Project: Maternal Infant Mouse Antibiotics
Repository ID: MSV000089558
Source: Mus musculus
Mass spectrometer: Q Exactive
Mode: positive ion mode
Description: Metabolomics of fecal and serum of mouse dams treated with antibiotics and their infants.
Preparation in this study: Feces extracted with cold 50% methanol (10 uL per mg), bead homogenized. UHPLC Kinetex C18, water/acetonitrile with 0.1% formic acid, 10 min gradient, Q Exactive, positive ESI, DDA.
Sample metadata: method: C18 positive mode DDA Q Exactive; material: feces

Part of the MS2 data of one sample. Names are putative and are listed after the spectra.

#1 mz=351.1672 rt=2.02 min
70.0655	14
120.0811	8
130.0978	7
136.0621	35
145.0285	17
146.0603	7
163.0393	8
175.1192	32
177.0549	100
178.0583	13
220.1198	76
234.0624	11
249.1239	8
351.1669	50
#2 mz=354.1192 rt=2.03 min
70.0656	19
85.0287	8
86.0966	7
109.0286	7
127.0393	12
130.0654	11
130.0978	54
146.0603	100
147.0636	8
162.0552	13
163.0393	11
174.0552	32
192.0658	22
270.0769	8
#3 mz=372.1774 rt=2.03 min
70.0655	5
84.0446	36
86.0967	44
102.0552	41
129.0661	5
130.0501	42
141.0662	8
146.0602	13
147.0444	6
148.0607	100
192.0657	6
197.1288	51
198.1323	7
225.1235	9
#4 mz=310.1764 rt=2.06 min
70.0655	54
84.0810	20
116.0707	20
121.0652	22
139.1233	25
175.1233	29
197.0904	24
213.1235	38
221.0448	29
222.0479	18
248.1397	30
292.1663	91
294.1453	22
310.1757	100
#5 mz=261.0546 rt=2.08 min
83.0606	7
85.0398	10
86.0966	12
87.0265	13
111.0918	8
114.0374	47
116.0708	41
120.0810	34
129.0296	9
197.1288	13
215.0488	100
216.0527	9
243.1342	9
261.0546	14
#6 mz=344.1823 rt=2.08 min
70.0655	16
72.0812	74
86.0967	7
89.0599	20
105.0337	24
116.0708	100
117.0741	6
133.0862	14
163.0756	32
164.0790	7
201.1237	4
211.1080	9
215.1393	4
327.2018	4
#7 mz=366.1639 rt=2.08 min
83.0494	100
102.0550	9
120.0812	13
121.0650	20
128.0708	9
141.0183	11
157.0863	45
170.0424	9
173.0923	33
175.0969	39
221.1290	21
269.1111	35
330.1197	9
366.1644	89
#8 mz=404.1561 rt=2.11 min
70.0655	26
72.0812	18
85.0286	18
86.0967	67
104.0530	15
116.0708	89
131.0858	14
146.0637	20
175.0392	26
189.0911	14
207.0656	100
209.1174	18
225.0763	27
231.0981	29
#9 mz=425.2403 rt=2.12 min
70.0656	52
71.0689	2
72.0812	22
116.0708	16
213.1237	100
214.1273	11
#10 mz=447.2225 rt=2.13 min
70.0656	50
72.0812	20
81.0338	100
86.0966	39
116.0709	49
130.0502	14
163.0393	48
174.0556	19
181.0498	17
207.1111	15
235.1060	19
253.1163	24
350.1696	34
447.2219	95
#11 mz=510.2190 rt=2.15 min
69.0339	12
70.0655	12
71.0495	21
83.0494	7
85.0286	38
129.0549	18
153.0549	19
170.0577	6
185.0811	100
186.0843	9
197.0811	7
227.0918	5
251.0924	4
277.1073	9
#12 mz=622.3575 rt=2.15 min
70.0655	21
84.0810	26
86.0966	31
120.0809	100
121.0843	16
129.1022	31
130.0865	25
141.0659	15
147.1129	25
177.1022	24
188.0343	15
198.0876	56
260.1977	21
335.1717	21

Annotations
1 (351.1672): C16H23N4O5+; most likely C16H22N4O5 as [M+H]+. No structure assigned. Estimated probability 0.96.
Chance of each structure for C16H22N4O5 [M+H]+: 15% COc1cc(C=CC(=O)NC(CCCNC(=N)N)C(=O)O)ccc1O (in silico) | 6% COC(=Cc1ccc(O)cc1)C(=O)NC(=N)NCCCC(N)C(=O)O | 3% COc1cc(C=CC(=O)O)ccc1OC(=O)C(N)CCCN=C(N)N | 76% something else
Annotated peaks: 351.1669: C16H23N4O5+ precursor | 249.1239: C13H17N2O3+ (C3H6N2O2 lost) | 177.0549: C10H9O3+ (C6H14N4O2 lost) | 175.1192: C6H15N4O2+ (C10H8O3 lost) | 163.0393: C9H7O3+ (C7H16N4O2 lost) | 146.0603: C9H8NO+ | 145.0285: C9H5O2+ | 130.0978: C5H12N3O+ | 120.0811: C8H10N+ | 70.0655: C4H8N+
2 (354.1192): C16H20NO8+; most likely C16H19NO8 as [M+H]+. No structure assigned. Estimated probability 0.92.
Chance of each structure for C16H19NO8 [M+H]+: 14% 2-oxindole-3-acetyl-glucose, O=C(CC1C(=O)Nc2ccccc21)OC1OC(CO)C(O)C(O)C1O | 12% O=C(CC1C(=O)Nc2ccccc21)OC1C(O)C(O)C(O)C(O)C1O (in silico) | 74% something else
Annotated peaks: 270.0769: C15H12NO4+ (CH8O4 lost) | 192.0658: C10H10NO3+ (C6H10O5 lost) | 174.0552: C10H8NO2+ (C6H12O6 lost) | 163.0393: C9H7O3+ (C7H13NO5 lost) | 162.0552: C9H8NO2+ (C7H12O6 lost) | 146.0603: C9H8NO+ | 130.0654: C9H8N+ | 127.0393: C6H7O3+ | 109.0286: C6H5O2+ | 86.0966: C5H12N+ | 85.0287: C4H5O2+ | 70.0656: C4H8N+
3 (372.1774): C16H26N3O7+; most likely C16H25N3O7 as [M+H]+. No structure assigned. Likely class: Polypeptides.
Chance of each structure: 15% CC(C)CC(NC(=O)C1CCC(=O)N1)C(=O)NC(CCC(=O)O)C(=O)O as [M+H]+ (in silico) | 10% Glu-Leu-Glu, CC(C)CC(NC(=O)C(N)CCC(=O)O)C(=O)NC(CCC(=O)O)C(=O)O as [M+H-H2O]+ | 75% something else
Annotated peaks: 225.1235: C11H17N2O3+ (C5H9NO4 lost) | 197.1288: C10H17N2O2+ (C6H9NO5 lost) | 192.0657: C10H10NO3+ (C6H16N2O4 lost) | 148.0607: C5H10NO4+ | 147.0444: C9H7O2+ | 146.0602: C9H8NO+ | 141.0662: C6H9N2O2+ | 130.0501: C5H8NO3+ | 129.0661: C5H9N2O2+ | 102.0552: C4H8NO2+ | 86.0967: C5H12N+ | 84.0446: C4H6NO+ | 70.0655: C4H8N+
4 (310.1764): Best ion formula, uncertain: C15H24N3O4+. Estimated probability 0.88.
Annotated peaks: 310.1757: C15H24N3O4+ precursor | 294.1453: C14H20N3O4+ (CH4 lost) | 292.1663: C15H22N3O3+ (H2O lost) | 248.1397: C13H18N3O2+ (C2H6O2 lost) | 213.1235: C10H17N2O3+ (C5H7NO lost) | 175.1233: C11H15N2+ (C4H9NO4 lost) | 139.1233: C8H15N2+ (C7H9NO4 lost) | 121.0652: C8H9O+ (C7H15N3O3 lost) | 116.0707: C5H10NO2+ (C10H14N2O2 lost) | 84.0810: C5H10N+ | 70.0655: C4H8N+
5 (261.0546): C9H13N2O5S+; most likely C9H12N2O5S as [M+H]+. No structure assigned.
Chance of each structure for C9H12N2O5S [M+H]+: 34% CC1(C)SC2C(C(=O)O)NC(=O)N2C1C(=O)O | 66% something else
Annotated peaks: 261.0546: C9H13N2O5S+ precursor | 215.0488: C8H11N2O3S+ (CH2O2 lost) | 129.0296: C4H5N2O3+ (C5H8O2S lost) | 120.0810: C8H10N+ (CH3NO5S lost) | 116.0708: C5H10NO2+ (C4H3NO3S lost) | 114.0374: C5H8NS+ (C4H5NO5 lost) | 111.0918: C6H11N2+ (C3H2O5S lost) | 87.0265: C4H7S+ (C5H6N2O5 lost) | 85.0398: C3H5N2O+ (C6H8O4S lost) | 83.0606: C4H7N2+ (C5H6O5S lost)
6 (344.1823): C15H26N3O6+; most likely C15H25N3O6 as [M+H]+. No structure assigned. Likely class: Carboxylic acids and derivatives.
Annotated peaks: 211.1080: C10H15N2O3+ (C5H11NO3 lost) | 201.1237: C9H17N2O3+ (C6H9NO3 lost) | 163.0756: C10H11O2+ (C5H15N3O4 lost) | 133.0862: C6H13O3+ | 116.0708: C5H10NO2+ | 105.0337: C7H5O+ | 89.0599: C4H9O2+ | 86.0967: C5H12N+ | 72.0812: C4H10N+ | 70.0655: C4H8N+
7 (366.1639): C15H25N3NaO6+; most likely C15H25N3O6 as [M+Na]+. No structure assigned. Another ion of the same compound would help confirm this. Estimated probability 0.92.
Annotated peaks: 366.1644: C15H25N3NaO6+ precursor | 269.1111: C10H18N2NaO5+ (C5H7NO lost) | 221.1290: C12H17N2O2+ (C3H8NNaO4 lost) | 175.0969: C8H15O4+ (C7H10N3NaO2 lost) | 173.0923: C7H13N2O3+ (C8H12NNaO3 lost) | 170.0424: C5H9NNaO4+ (C10H16N2O2 lost) | 157.0863: C8H13O3+ | 141.0183: C6H5O4+ | 128.0708: C6H10NO2+ | 121.0650: C8H9O+ | 120.0812: C8H10N+ | 102.0550: C4H8NO2+ | 83.0494: C5H7O+
8 (404.1561): Composition C17H26NO10+; not identified further. Estimated probability 1.00.
Annotated peaks: 225.0763: C11H13O5+ (C6H13NO5 lost) | 209.1174: C12H17O3+ (C5H9NO7 lost) | 207.0656: C11H11O4+ (C6H15NO6 lost) | 189.0911: C12H13O2+ | 175.0392: C10H7O3+ | 131.0858: C10H11+ | 85.0286: C4H5O2+
9 (425.2403): Composition C20H33N4O6+; not identified further. Likely class: Polypeptides.
Annotated peaks: 213.1237: C10H17N2O3+ | 116.0708: C5H10NO2+ | 72.0812: C4H10N+ | 70.0656: C4H8N+
10 (447.2225): C20H32N4NaO6+; most likely C20H32N4O6 as [M+Na]+. No structure assigned. Likely class: Polypeptides. Another ion of the same compound would help confirm this.
Annotated peaks: 447.2219: C20H32N4NaO6+ precursor | 350.1696: C15H25N3NaO5+ (C5H7NO lost) | 253.1163: C10H18N2NaO4+ (C10H14N2O2 lost) | 235.1060: C10H16N2NaO3+ | 207.1111: C9H16N2NaO2+ | 174.0556: C10H8NO2+ | 163.0393: C9H7O3+ | 130.0502: C5H8NO3+ | 116.0709: C5H10NO2+ | 86.0966: C5H12N+ | 81.0338: C5H5O+ | 72.0812: C4H10N+ | 70.0656: C4H8N+
11 (510.2190): Composition C21H36NO13+; not identified further.
Annotated peaks: 277.1073: C15H17O5+ | 251.0924: C13H15O5+ | 227.0918: C11H15O5+ | 197.0811: C10H13O4+ | 185.0811: C9H13O4+ | 153.0549: C8H9O3+ | 129.0549: C6H9O3+ | 85.0286: C4H5O2+ | 83.0494: C5H7O+ | 71.0495: C4H7O+ | 69.0339: C4H5O+
12 (622.3575): C29H48N7O8+; most likely C29H47N7O8 as [M+H]+. No structure assigned. Likely class: Polypeptides. Estimated probability 0.94.
Chance of each structure for C29H47N7O8 [M+H]+: 11% CC(C)CC(NC(=O)C(Cc1ccccc1)NC(=O)CNC(=O)C(CO)NC(=O)C(C)N)C(=O)NC(CCCCN)C(=O)O (in silico) | 89% something else
Annotated peaks: 260.1977: C12H26N3O3+ | 198.0876: C8H12N3O3+ | 188.0343: C10H6NO3+ | 177.1022: C10H13N2O+ | 147.1129: C6H15N2O2+ | 141.0659: C6H9N2O2+ | 130.0865: C6H12NO2+ | 129.1022: C6H13N2O+ | 120.0809: C8H10N+ | 86.0966: C5H12N+ | 84.0810: C5H10N+ | 70.0655: C4H8N+
